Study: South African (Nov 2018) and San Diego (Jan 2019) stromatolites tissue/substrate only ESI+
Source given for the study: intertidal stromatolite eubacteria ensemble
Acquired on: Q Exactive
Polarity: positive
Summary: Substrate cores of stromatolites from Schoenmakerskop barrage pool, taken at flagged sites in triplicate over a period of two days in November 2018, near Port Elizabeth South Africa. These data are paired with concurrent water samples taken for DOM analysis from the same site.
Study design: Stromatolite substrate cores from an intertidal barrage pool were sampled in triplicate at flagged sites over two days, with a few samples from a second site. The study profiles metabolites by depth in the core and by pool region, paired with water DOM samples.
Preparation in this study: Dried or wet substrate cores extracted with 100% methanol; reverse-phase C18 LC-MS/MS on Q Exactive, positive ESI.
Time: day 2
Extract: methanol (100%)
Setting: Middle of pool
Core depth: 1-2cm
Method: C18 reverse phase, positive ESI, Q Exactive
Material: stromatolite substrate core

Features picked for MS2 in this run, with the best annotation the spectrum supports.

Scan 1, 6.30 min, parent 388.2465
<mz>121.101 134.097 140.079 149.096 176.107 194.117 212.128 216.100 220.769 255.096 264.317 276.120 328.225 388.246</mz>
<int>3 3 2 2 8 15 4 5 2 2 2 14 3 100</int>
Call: Likely formula C21H35NO4 ([M+Na]+, ion C21H35NNaO4+). Another ion of the same compound would help confirm this.
Annotated peaks: m/z 388.246 precursor; m/z 328.225 C19H31NNaO2+; m/z 276.120 C13H19NNaO4+; m/z 216.100 C11H15NNaO2+; m/z 212.128 C11H18NO3+; m/z 194.117 C11H16NO2+; m/z 176.107 C11H14NO+; m/z 149.096 C10H13O+; m/z 134.097 C9H12N+; m/z 121.101 C9H13+

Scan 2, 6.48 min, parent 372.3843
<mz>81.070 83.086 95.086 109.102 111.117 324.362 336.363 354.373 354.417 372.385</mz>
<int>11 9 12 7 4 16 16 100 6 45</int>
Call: Likely formula C23H49NO2 ([M+H]+, ion C23H50NO2+).
Annotated peaks: m/z 372.385 precursor; m/z 354.373 C23H48NO+; m/z 336.363 C23H46N+; m/z 324.362 C22H46N+; m/z 111.117 C8H15+; m/z 109.102 C8H13+; m/z 95.086 C7H11+; m/z 83.086 C6H11+; m/z 81.070 C6H9+

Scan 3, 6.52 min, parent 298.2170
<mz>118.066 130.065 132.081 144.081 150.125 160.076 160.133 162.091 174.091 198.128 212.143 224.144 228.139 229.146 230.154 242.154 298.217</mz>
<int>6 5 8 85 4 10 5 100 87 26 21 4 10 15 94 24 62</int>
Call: Likely formula C20H27NO ([M+H]+, ion C20H28NO+).
Annotated peaks: m/z 298.217 precursor; m/z 242.154 C16H20NO+; m/z 230.154 C15H20NO+; m/z 229.146 C15H19NO+•; m/z 228.139 C15H18NO+; m/z 224.144 C16H18N+; m/z 212.143 C15H18N+; m/z 198.128 C14H16N+; m/z 174.091 C11H12NO+; m/z 162.091 C10H12NO+; m/z 160.076 C10H10NO+; m/z 144.081 C10H10N+; m/z 132.081 C9H10N+; m/z 130.065 C9H8N+; m/z 118.066 C8H8N+

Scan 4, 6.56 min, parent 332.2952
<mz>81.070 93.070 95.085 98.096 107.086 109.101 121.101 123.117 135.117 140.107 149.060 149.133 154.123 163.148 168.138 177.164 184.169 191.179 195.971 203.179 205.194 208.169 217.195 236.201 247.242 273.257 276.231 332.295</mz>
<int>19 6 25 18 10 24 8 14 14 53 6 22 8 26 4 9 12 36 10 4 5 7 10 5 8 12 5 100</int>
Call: Likely formula C22H37NO ([M+H]+, ion C22H38NO+).
Annotated peaks: m/z 332.295 precursor; m/z 273.257 C20H33+; m/z 247.242 C18H31+; m/z 236.201 C15H26NO+; m/z 217.195 C16H25+; m/z 208.169 C13H22NO+; m/z 205.194 C15H25+; m/z 203.179 C15H23+; m/z 191.179 C14H23+; m/z 184.169 C11H22NO+; m/z 177.164 C13H21+; m/z 168.138 C10H18NO+; m/z 163.148 C12H19+; m/z 154.123 C9H16NO+; m/z 149.133 C11H17+; m/z 140.107 C8H14NO+; m/z 135.117 C10H15+; m/z 123.117 C9H15+; m/z 121.101 C9H13+; m/z 109.101 C8H13+; m/z 107.086 C8H11+; m/z 98.096 C6H12N+; m/z 95.085 C7H11+; m/z 93.070 C7H9+; m/z 81.070 C6H9+
Possible structures for C22H37NO [M+H]+ (probability): CC(=O)NCC=C(C)CCC=C(C)CCC=C(C)CCC=C(C)C, p=0.22; something else, p=0.78

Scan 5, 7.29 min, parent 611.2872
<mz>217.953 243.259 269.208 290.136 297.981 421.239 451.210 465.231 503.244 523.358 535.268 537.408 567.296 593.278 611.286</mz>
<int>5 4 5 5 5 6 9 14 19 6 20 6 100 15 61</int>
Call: Likely formula C35H38N4O6 ([M+H]+, ion C35H39N4O6+). Likely class: Tetrapyrroles and derivatives.
Annotated peaks: m/z 611.286 precursor; m/z 593.278 C35H37N4O5+; m/z 567.296 C34H39N4O4+; m/z 290.136 C11H20N3O6+
Possible structures for C35H38N4O6 [M+H]+ (probability): CCC1c2cc3[nH]c4c(c3C)C(=O)C(C(=O)O)c4c3nc(cc4[nH]c(cc(n2)C1C)c(C(C)=O)c4C)C(C)C3CCC(=O)OC, p=0.19; CCC1c2cc3[nH]c4c(c3C)C(=O)C(C(=O)OC)c4c3nc(cc4[nH]c(cc(n2)C1C)c(C(C)=O)c4C)C(C)C3CCC(=O)O, p=0.04; something else, p=0.77

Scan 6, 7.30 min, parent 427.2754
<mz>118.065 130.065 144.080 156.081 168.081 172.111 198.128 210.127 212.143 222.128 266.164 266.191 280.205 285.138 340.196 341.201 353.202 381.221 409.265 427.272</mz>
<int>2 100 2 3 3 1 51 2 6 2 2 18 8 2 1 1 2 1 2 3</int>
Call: Likely formula C29H34N2O ([M+H]+, ion C29H35N2O+). Likely class: Indoles and derivatives.
Annotated peaks: m/z 427.272 precursor; m/z 280.205 C20H26N+; m/z 266.191 C19H24N+; m/z 212.143 C15H18N+; m/z 198.128 C14H16N+; m/z 130.065 C9H8N+

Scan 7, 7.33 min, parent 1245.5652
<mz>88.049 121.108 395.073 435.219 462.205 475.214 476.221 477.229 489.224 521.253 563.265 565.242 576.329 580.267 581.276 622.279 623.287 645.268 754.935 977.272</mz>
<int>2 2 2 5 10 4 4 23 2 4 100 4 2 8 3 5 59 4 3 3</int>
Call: Unassigned.

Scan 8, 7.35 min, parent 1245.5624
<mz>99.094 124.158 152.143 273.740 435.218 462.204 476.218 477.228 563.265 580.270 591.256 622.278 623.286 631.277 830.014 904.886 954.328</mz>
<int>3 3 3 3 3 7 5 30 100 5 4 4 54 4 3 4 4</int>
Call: No confident match or formula.

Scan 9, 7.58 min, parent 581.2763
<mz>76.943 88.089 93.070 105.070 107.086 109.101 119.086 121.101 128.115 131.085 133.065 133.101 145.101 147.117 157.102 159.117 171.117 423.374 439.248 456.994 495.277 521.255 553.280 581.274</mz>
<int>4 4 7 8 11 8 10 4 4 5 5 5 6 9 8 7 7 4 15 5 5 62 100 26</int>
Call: Composition C34H37N4O5+; not identified further. Likely class: Tetrapyrroles and derivatives.
Annotated peaks: m/z 581.274 precursor; m/z 553.280 C33H37N4O4+; m/z 521.255 C32H33N4O3+; m/z 495.277 C31H35N4O2+; m/z 171.117 C13H15+; m/z 159.117 C12H15+; m/z 157.102 C12H13+; m/z 147.117 C11H15+; m/z 145.101 C11H13+; m/z 133.101 C10H13+; m/z 133.065 C9H9O+; m/z 131.085 C10H11+; m/z 121.101 C9H13+; m/z 119.086 C9H11+; m/z 109.101 C8H13+; m/z 107.086 C8H11+; m/z 105.070 C8H9+; m/z 93.070 C7H9+

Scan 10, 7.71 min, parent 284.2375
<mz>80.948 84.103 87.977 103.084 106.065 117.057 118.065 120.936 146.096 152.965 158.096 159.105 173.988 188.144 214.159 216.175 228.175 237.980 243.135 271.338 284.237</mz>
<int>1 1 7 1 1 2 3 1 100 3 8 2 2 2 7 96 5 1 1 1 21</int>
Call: Composition C20H30N+; not identified further.
Annotated peaks: m/z 284.237 precursor; m/z 228.175 C16H22N+; m/z 216.175 C15H22N+; m/z 214.159 C15H20N+; m/z 158.096 C11H12N+; m/z 146.096 C10H12N+

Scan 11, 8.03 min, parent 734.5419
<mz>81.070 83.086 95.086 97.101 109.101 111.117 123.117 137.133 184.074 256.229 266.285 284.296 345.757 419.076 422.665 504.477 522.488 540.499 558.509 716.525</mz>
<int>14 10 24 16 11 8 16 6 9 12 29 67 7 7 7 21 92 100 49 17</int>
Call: Likely formula C39H75NO11 ([M+H]+, ion C39H76NO11+).
Annotated peaks: m/z 558.509 C33H68NO5+; m/z 540.499 C33H66NO4+; m/z 522.488 C33H64NO3+; m/z 504.477 C33H62NO2+; m/z 284.296 C18H38NO+; m/z 266.285 C18H36N+; m/z 137.133 C10H17+; m/z 123.117 C9H15+; m/z 111.117 C8H15+; m/z 109.101 C8H13+; m/z 97.101 C7H13+; m/z 95.086 C7H11+; m/z 83.086 C6H11+; m/z 81.070 C6H9+

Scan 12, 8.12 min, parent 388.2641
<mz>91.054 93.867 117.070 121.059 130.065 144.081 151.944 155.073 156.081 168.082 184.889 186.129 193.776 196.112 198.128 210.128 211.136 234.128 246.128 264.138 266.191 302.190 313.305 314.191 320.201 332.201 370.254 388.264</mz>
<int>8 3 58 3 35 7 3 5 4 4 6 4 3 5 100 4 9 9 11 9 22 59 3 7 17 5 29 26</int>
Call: Likely formula C27H33NO ([M+H]+, ion C27H34NO+).
Annotated peaks: m/z 388.264 precursor; m/z 370.254 C27H32N+; m/z 332.201 C23H26NO+; m/z 320.201 C22H26NO+; m/z 314.191 C23H24N+; m/z 302.190 C22H24N+; m/z 266.191 C19H24N+; m/z 264.138 C18H18NO+; m/z 246.128 C18H16N+; m/z 234.128 C17H16N+; m/z 210.128 C15H16N+; m/z 198.128 C14H16N+; m/z 196.112 C14H14N+; m/z 168.082 C12H10N+; m/z 144.081 C10H10N+; m/z 130.065 C9H8N+; m/z 117.070 C9H9+; m/z 91.054 C7H7+

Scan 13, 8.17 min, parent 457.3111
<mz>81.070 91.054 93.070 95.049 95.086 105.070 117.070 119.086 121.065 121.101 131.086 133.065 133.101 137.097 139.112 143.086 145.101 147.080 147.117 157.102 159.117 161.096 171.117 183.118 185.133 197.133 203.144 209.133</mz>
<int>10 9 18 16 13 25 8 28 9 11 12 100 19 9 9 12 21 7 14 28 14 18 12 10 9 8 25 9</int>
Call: Composition C32H41O2+; not identified further. Likely class: Prenol lipids.
Annotated peaks: m/z 209.133 C16H17+; m/z 203.144 C14H19O+; m/z 197.133 C15H17+; m/z 185.133 C14H17+; m/z 183.118 C14H15+; m/z 171.117 C13H15+; m/z 161.096 C11H13O+; m/z 159.117 C12H15+; m/z 157.102 C12H13+; m/z 147.117 C11H15+; m/z 147.080 C10H11O+; m/z 145.101 C11H13+; m/z 143.086 C11H11+; m/z 139.112 C9H15O+; m/z 137.097 C9H13O+; m/z 133.101 C10H13+; m/z 133.065 C9H9O+; m/z 131.086 C10H11+; m/z 121.101 C9H13+; m/z 121.065 C8H9O+; m/z 119.086 C9H11+; m/z 117.070 C9H9+; m/z 105.070 C8H9+; m/z 95.086 C7H11+; m/z 95.049 C6H7O+; m/z 93.070 C7H9+; m/z 91.054 C7H7+; m/z 81.070 C6H9+

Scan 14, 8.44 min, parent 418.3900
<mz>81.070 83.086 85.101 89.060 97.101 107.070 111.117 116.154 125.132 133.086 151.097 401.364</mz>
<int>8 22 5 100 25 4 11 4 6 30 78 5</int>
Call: Likely formula C24H48O4 ([M+NH4]+, ion C24H52NO4+). Likely class: Organooxygen compounds.
Annotated peaks: m/z 401.364 C24H49O4+; m/z 151.097 C6H15O4+; m/z 125.132 C9H17+; m/z 111.117 C8H15+; m/z 107.070 C4H11O3+; m/z 97.101 C7H13+; m/z 85.101 C6H13+; m/z 83.086 C6H11+; m/z 81.070 C6H9+
Possible structures for C24H48O4 [M+NH4]+ (probability): 2-[2-[2-[(Z)-octadec-9-enoxy]ethoxy]ethoxy]ethanol, CCCCCCCCC=CCCCCCCCCOCCOCCOCCO, p=0.44; something else, p=0.56

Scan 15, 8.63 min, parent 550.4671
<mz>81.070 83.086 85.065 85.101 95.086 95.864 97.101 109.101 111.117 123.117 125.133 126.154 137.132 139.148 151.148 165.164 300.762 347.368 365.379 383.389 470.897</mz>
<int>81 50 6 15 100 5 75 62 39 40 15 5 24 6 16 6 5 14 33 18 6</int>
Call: Likely formula C30H60O7 ([M+NH4]+, ion C30H64NO7+).
Annotated peaks: m/z 383.389 C25H51O2+; m/z 165.164 C12H21+; m/z 151.148 C11H19+; m/z 139.148 C10H19+; m/z 137.132 C10H17+; m/z 125.133 C9H17+; m/z 123.117 C9H15+; m/z 111.117 C8H15+; m/z 109.101 C8H13+; m/z 97.101 C7H13+; m/z 95.086 C7H11+; m/z 85.101 C6H13+; m/z 85.065 C5H9O+; m/z 83.086 C6H11+; m/z 81.070 C6H9+

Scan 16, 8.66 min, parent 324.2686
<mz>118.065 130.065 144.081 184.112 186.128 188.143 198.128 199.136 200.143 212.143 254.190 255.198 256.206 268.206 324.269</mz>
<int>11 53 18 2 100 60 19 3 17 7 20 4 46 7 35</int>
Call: Composition C23H34N+; not identified further.
Annotated peaks: m/z 324.269 precursor; m/z 268.206 C19H26N+; m/z 256.206 C18H26N+; m/z 254.190 C18H24N+; m/z 212.143 C15H18N+; m/z 200.143 C14H18N+; m/z 198.128 C14H16N+; m/z 188.143 C13H18N+; m/z 186.128 C13H16N+; m/z 144.081 C10H10N+; m/z 130.065 C9H8N+; m/z 118.065 C8H8N+

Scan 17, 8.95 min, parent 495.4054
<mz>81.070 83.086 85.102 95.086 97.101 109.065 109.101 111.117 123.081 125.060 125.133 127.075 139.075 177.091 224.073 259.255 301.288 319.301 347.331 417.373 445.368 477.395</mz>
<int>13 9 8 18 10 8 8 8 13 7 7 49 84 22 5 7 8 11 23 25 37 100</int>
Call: Composition C30H55O5+; not identified further.
Annotated peaks: m/z 477.395 C30H53O4+; m/z 445.368 C29H49O3+; m/z 417.373 C28H49O2+; m/z 347.331 C24H43O+; m/z 319.301 C22H39O+; m/z 301.288 C22H37+; m/z 177.091 C11H13O2+; m/z 139.075 C8H11O2+; m/z 127.075 C7H11O2+; m/z 125.133 C9H17+; m/z 125.060 C7H9O2+; m/z 123.081 C8H11O+; m/z 111.117 C8H15+; m/z 109.101 C8H13+; m/z 109.065 C7H9O+; m/z 97.101 C7H13+; m/z 95.086 C7H11+; m/z 85.102 C6H13+; m/z 83.086 C6H11+; m/z 81.070 C6H9+

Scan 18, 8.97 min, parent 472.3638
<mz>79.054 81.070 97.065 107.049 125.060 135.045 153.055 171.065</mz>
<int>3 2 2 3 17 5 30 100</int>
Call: Likely formula C26H46O6 ([M+NH4]+, ion C26H50NO6+).
Annotated peaks: m/z 171.065 C8H11O4+; m/z 153.055 C8H9O3+; m/z 135.045 C8H7O2+; m/z 125.060 C7H9O2+

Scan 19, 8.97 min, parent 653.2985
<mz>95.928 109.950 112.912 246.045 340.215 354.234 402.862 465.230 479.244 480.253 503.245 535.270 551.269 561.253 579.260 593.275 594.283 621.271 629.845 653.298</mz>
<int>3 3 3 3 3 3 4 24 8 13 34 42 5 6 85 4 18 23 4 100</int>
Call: Likely formula C37H40N4O7 ([M+H]+, ion C37H41N4O7+). Likely class: Tetrapyrroles and derivatives.
Annotated peaks: m/z 653.298 precursor; m/z 621.271 C36H37N4O6+; m/z 593.275 C35H37N4O5+; m/z 579.260 C34H35N4O5+; m/z 480.253 C32H34NO3+
Possible structures for C37H40N4O7 [M+H]+ (probability): C=Cc1c(C)c2cc3nc(c4c5nc(cc6[nH]c(cc1[nH]2)c(C)c6CC)C(C)=C5C(=O)OC4(OC)C(=O)OC)C(CCC(=O)OC)C3C, p=0.27; C=Cc1c2[nH]c(c1C)C=C1N=C(C(=C(O)C(=O)OC)C3=NC(=CC4=NC(=C2)C(C)=C4CC)C(C)=C3C(=O)OC)C(CCC(=O)OC)C1C, p=0.24; CCC1=C(C=O)c2cc3[nH]c(cc4nc(c5c6[nH]c(cc1n2)c(C)c6C(=O)C5(OC)C(=O)OC)C(CCC(=O)OC)C4C)c(C)c3CC (in silico), p=0.03; something else, p=0.46

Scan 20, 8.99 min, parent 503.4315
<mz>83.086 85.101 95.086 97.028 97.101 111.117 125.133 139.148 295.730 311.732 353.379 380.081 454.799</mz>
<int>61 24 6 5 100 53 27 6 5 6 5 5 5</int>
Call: Composition C29H59O6+; not identified further. Another ion of the same compound would help confirm this.
Annotated peaks: m/z 353.379 C24H49O+; m/z 139.148 C10H19+; m/z 125.133 C9H17+; m/z 111.117 C8H15+; m/z 97.101 C7H13+; m/z 97.028 C5H5O2+; m/z 95.086 C7H11+; m/z 85.101 C6H13+; m/z 83.086 C6H11+

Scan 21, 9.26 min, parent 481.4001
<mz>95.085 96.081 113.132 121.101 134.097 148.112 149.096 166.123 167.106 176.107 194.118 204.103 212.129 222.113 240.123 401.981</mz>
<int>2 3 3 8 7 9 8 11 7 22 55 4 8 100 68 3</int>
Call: Likely formula C28H49NO4 ([M+NH4]+, ion C28H53N2O4+).
Annotated peaks: m/z 240.123 C12H18NO4+; m/z 222.113 C12H16NO3+; m/z 212.129 C11H18NO3+; m/z 204.103 C12H14NO2+; m/z 194.118 C11H16NO2+; m/z 176.107 C11H14NO+; m/z 167.106 C10H15O2+; m/z 166.123 C10H16NO+; m/z 149.096 C10H13O+; m/z 148.112 C10H14N+; m/z 134.097 C9H12N+; m/z 121.101 C9H13+

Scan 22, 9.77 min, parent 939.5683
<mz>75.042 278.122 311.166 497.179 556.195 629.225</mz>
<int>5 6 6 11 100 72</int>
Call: Unknown.
